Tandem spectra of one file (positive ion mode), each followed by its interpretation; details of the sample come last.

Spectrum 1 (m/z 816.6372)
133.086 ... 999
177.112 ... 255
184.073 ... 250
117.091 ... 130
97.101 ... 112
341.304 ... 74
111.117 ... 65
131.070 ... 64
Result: Likely formula C42H86O13 ([M+NH4]+, ion C42H90NO13+). Likely class: Organooxygen compounds. Estimated probability 0.91. It comes off at 30.5 min.
Possible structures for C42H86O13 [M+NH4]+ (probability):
CCCCCCCCCCCCCCCCCCOCCOCCOCCOCCOCCOCCOCCOCCOCCOCCOCCOCCO (0.49)
none of these (0.51)
Peak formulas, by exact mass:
97.101 C7H13+
111.117 C8H15+
117.091 C6H13O2+
131.070 C6H11O3+
133.086 C6H13O3+
177.112 C8H17O4+
184.073 C9H12O4+•
341.304 C21H41O3+

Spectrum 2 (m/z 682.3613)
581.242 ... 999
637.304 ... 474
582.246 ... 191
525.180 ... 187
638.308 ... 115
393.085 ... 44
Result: Unassigned. It comes off at 22.0 min.

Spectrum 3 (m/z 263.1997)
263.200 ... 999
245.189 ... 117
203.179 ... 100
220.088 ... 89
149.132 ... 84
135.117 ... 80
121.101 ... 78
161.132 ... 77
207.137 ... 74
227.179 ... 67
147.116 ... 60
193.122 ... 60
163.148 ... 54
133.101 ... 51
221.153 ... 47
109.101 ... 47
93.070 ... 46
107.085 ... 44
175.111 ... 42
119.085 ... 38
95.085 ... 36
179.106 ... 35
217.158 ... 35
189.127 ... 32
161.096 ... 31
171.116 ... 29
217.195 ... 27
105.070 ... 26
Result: The ion is C17H27O2+. Estimated probability 1.00. It comes off at 8.4 min.
Peak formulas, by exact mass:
93.070 C7H9+
95.085 C7H11+
105.070 C8H9+
107.085 C8H11+
109.101 C8H13+
119.085 C9H11+
121.101 C9H13+
133.101 C10H13+
135.117 C10H15+
147.116 C11H15+
149.132 C11H17+
161.096 C11H13O+
161.132 C12H17+
163.148 C12H19+
175.111 C12H15O+ (loss of C5H12O)
179.106 C11H15O2+ (loss of C6H12)
189.127 C13H17O+ (loss of C4H10O)
193.122 C12H17O2+ (loss of C5H10)
203.179 C15H23+ (loss of C2H4O2)
207.137 C13H19O2+ (loss of C4H8)
217.158 C15H21O+ (loss of C2H6O)
217.195 C16H25+ (loss of CH2O2)
221.153 C14H21O2+ (loss of C3H6)
227.179 C17H23+ (loss of 2 H2O)
245.189 C17H25O+ (loss of H2O)
263.200 precursor

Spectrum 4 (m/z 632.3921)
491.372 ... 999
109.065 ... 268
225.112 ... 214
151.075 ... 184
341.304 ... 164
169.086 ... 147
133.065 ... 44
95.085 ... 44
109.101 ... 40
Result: The ion is C32H59NO9P+. Estimated probability 0.92. It comes off at 24.4 min.
Peak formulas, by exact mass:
95.085 C7H11+
109.065 C7H9O+
109.101 C8H13+
133.065 C9H9O+
151.075 C9H11O2+
169.086 C9H13O3+
225.112 C12H17O4+
341.304 C21H41O3+
491.372 C30H51O5+

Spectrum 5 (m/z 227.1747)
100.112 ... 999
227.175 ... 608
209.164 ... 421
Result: The ion is C12H23N2O2+. Estimated probability 1.00. It comes off at 3.9 min.
Peak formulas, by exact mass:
100.112 C6H14N+
209.164 C12H21N2O+ (loss of H2O)
227.175 precursor

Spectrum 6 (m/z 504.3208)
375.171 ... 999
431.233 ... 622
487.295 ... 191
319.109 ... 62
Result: Ion formula probably C29H47NO4P+. Estimated probability 0.75. It comes off at 13.2 min.
Peak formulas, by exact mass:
319.109 C17H20O4P+
375.171 C21H28O4P+
431.233 C25H36O4P+ (loss of C4H11N)
487.295 C29H44O4P+ (loss of NH3)

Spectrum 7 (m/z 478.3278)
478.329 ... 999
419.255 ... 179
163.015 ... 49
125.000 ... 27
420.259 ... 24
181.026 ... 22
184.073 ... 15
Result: The ion is C24H49NO6P+. Estimated probability 0.99. It comes off at 17.9 min.
Peak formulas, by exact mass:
125.000 C2H6O4P+
163.015 C5H8O4P+
181.026 C5H10O5P+
184.073 C5H15NO4P+
419.255 C21H40O6P+ (loss of C3H9N)
478.329 precursor

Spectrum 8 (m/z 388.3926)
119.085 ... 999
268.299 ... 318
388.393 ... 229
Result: The ion is C27H50N+. Estimated probability 1.00. It comes off at 22.1 min.
Peak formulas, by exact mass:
119.085 C9H11+
268.299 C18H38N+
388.393 precursor

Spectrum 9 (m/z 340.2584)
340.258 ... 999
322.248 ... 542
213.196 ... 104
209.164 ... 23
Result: Likely formula C18H33N3O3 ([M+H]+, ion C18H34N3O3+). Estimated probability 0.96. It comes off at 3.9 min.
Possible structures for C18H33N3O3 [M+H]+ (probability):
O=C1CCCCCNC(=O)CCCCC(=O)NCCCCCCN1 (in silico) (0.18)
O=C1CCCCCNC(=O)CCCCCNC(=O)CCCCCN1 (0.16)
none of these (0.66)
Peak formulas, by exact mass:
209.164 C12H21N2O+
213.196 C12H25N2O+
322.248 C18H32N3O2+ (loss of H2O)
340.258 precursor

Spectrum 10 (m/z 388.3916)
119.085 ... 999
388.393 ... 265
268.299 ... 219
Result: The ion is C27H50N+. Estimated probability 1.00. It comes off at 23.5 min.
Peak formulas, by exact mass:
119.085 C9H11+
268.299 C18H38N+
388.393 precursor

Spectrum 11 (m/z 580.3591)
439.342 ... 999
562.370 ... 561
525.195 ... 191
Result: The ion is C28H55NO9P+. Estimated probability 0.96. It comes off at 23.6 min.
Peak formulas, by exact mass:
439.342 C26H47O5+

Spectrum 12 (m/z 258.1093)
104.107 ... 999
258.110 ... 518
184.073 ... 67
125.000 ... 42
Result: The ion is C8H21NO6P+. Likely class: Glycerophospholipids. Estimated probability 0.99. It comes off at 2.9 min.
Peak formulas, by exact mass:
104.107 C5H14NO+
125.000 C2H6O4P+
184.073 C5H15NO4P+ (loss of C3H6O2)
258.110 precursor

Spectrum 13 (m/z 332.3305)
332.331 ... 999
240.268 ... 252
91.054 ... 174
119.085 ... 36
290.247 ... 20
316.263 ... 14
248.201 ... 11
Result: [M]+ of C23H42N: Benzyl-dimethyl-tetradecylammonium, CCCCCCCCCCCCCC[N+](C)(C)Cc1ccccc1, or an isomer much like it. Estimated probability 0.96. It comes off at 16.7 min.
Possible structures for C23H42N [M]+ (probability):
Benzyl-dimethyl-tetradecylammonium, CCCCCCCCCCCCCC[N+](C)(C)Cc1ccccc1 (0.48)
none of these (0.52)
Peak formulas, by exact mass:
91.054 C7H7+
119.085 C9H11+
240.268 C16H34N+ (loss of C7H8)
332.331 precursor

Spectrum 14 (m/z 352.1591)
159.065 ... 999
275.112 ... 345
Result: Likely formula C14H22O9 ([M+NH4]+, ion C14H26NO9+). Estimated probability 1.00. It comes off at 4.5 min.
Possible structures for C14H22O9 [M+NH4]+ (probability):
[2-acetyloxy-3-(2,3-diacetyloxypropoxy)propyl] acetate, CC(=O)OCC(COCC(COC(C)=O)OC(C)=O)OC(C)=O (0.45)
CC(=O)OCC(COC(C)=O)OC(COC(C)=O)COC(C)=O (0.13)
CC(=O)OCC(COC(C)=O)OCC(COC(C)=O)OC(C)=O (0.09)
none of these (0.33)
Peak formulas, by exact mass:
159.065 C7H11O4+
275.112 C12H19O7+ (loss of C2H7NO2)

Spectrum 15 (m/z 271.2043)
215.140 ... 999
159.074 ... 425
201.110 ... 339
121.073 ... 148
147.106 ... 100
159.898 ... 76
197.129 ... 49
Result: Not annotated. It comes off at 35.6 min.

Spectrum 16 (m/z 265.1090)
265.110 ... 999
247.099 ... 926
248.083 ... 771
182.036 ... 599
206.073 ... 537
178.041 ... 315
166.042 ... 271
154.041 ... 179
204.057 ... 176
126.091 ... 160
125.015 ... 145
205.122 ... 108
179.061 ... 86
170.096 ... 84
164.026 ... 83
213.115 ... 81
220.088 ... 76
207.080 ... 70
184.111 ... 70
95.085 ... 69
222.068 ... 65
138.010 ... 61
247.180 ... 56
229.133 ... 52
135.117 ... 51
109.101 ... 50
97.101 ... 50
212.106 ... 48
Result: The ion is C14H18ClN2O+. Estimated probability 0.94. It comes off at 4.7 min.
Peak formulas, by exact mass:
95.085 C7H11+
97.101 C7H13+
109.101 C8H13+
125.015 C7H6Cl+
126.091 C7H12NO+
135.117 C10H15+
138.010 C7H5ClN+
154.041 C8H9ClN+
164.026 C9H7ClN+
166.042 C9H9ClN+ (loss of C5H9NO)
170.096 C12H12N+ (loss of C2H6ClNO)
178.041 C10H9ClN+ (loss of C4H9NO)
179.061 C11H12Cl+ (loss of C3H6N2O)
182.036 C9H9ClNO+ (loss of C5H9N)
184.111 C13H14N+ (loss of CH4ClNO)
204.057 C12H11ClN+ (loss of C2H7NO)
206.073 C12H13ClN+ (loss of C2H5NO)
220.088 C13H15ClN+ (loss of CH3NO)
222.068 C12H13ClNO+ (loss of C2H5N)
229.133 C14H17N2O+ (loss of HCl)
247.099 C14H16ClN2+ (loss of H2O)
248.083 C14H15ClNO+ (loss of NH3)
265.110 precursor

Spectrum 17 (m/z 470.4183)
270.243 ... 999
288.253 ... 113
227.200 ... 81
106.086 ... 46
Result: The ion is C28H56NO4+. Estimated probability 1.00. It comes off at 36.8 min.
Peak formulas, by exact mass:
106.086 C4H12NO2+
227.200 C14H27O2+
270.243 C16H32NO2+
288.253 C16H34NO3+

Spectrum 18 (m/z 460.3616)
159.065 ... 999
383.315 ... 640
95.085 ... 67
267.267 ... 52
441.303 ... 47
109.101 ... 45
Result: The ion is C25H50NO6+. Estimated probability 1.00. It comes off at 37.2 min.
Peak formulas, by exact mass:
95.085 C7H11+
109.101 C8H13+
159.065 C7H11O4+
267.267 C18H35O+
383.315 C23H43O4+ (loss of C2H7NO2)

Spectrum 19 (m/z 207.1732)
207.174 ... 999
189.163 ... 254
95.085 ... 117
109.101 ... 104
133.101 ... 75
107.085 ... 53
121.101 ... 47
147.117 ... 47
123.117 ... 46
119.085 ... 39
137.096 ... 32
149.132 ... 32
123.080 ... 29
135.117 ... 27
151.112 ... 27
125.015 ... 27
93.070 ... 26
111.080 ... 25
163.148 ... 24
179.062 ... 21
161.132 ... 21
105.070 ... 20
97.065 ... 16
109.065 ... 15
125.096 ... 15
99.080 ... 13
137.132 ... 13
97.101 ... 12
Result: The ion is C14H23O+. Estimated probability 1.00. It comes off at 21.1 min.
Peak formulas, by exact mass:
93.070 C7H9+
95.085 C7H11+
97.065 C6H9O+
97.101 C7H13+
99.080 C6H11O+
105.070 C8H9+
107.085 C8H11+
109.065 C7H9O+ (loss of C7H14)
109.101 C8H13+ (loss of C6H10O)
111.080 C7H11O+ (loss of C7H12)
119.085 C9H11+ (loss of C5H12O)
121.101 C9H13+ (loss of C5H10O)
123.080 C8H11O+ (loss of C6H12)
123.117 C9H15+ (loss of C5H8O)
125.096 C8H13O+ (loss of C6H10)
133.101 C10H13+ (loss of C4H10O)
135.117 C10H15+ (loss of C4H8O)
137.096 C9H13O+ (loss of C5H10)
137.132 C10H17+ (loss of C4H6O)
147.117 C11H15+ (loss of C3H8O)
149.132 C11H17+ (loss of C3H6O)
151.112 C10H15O+ (loss of C4H8)
161.132 C12H17+ (loss of C2H6O)
163.148 C12H19+ (loss of C2H4O)
189.163 C14H21+ (loss of H2O)
207.174 precursor

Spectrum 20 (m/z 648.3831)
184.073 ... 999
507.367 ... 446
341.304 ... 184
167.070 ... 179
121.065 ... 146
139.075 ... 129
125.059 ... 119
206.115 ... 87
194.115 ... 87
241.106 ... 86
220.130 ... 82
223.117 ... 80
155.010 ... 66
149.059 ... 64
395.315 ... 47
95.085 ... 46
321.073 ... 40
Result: The ion is C32H59NO10P+. Likely class: Glycerophospholipids. Estimated probability 0.96. It comes off at 23.4 min.
Peak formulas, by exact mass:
95.085 C7H11+
121.065 C8H9O+
125.059 C7H9O2+
139.075 C8H11O2+
149.059 C9H9O2+
155.010 C3H8O5P+
167.070 C9H11O3+
184.073 C5H15NO4P+
223.117 C9H19O6+
241.106 C12H17O5+
321.073 C12H18O8P+
341.304 C21H41O3+
395.315 C24H43O4+
507.367 C30H51O6+

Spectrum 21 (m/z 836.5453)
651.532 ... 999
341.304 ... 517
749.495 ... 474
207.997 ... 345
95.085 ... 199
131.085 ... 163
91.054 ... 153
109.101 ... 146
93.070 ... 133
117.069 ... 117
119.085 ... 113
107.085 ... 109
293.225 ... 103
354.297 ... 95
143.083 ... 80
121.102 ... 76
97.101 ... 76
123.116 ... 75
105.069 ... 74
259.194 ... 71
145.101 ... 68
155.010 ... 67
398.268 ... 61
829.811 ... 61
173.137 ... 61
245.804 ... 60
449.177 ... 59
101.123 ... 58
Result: The ion is C46H79NO10P+. Estimated probability 1.00. It comes off at 7.3 min.
Peak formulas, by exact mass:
91.054 C7H7+
93.070 C7H9+
95.085 C7H11+
97.101 C7H13+
105.069 C8H9+
107.085 C8H11+
109.101 C8H13+
117.069 C9H9+
119.085 C9H11+
121.102 C9H13+
123.116 C9H15+
131.085 C10H11+
145.101 C11H13+
155.010 C3H8O5P+
341.304 C21H41O3+

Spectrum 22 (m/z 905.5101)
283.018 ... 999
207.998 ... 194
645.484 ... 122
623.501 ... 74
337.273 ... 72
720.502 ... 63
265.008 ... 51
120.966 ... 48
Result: Likely formula C47H79O13P ([M+Na]+, ion C47H79NaO13P+). Likely class: Glycerophospholipids. Estimated probability 0.98. It comes off at 39.7 min.
Peak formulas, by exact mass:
265.008 C6H11NaO8P+
283.018 C6H13NaO9P+
337.273 C21H37O3+

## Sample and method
Organism or sample type: Mus musculus
Instrument: LTQ Orbitrap Velos
Preparation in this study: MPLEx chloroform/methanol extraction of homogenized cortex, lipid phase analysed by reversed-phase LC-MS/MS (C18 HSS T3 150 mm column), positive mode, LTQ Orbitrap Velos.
This injection: extract: MPLEx chloroform/methanol, lipid phase; material: brain cortex; strain: C57BL/6J; time: 2 days; method: LC-MS/MS lipidomics, positive mode, C18 150 mm; treatment: wild-type West Nile virus
Project: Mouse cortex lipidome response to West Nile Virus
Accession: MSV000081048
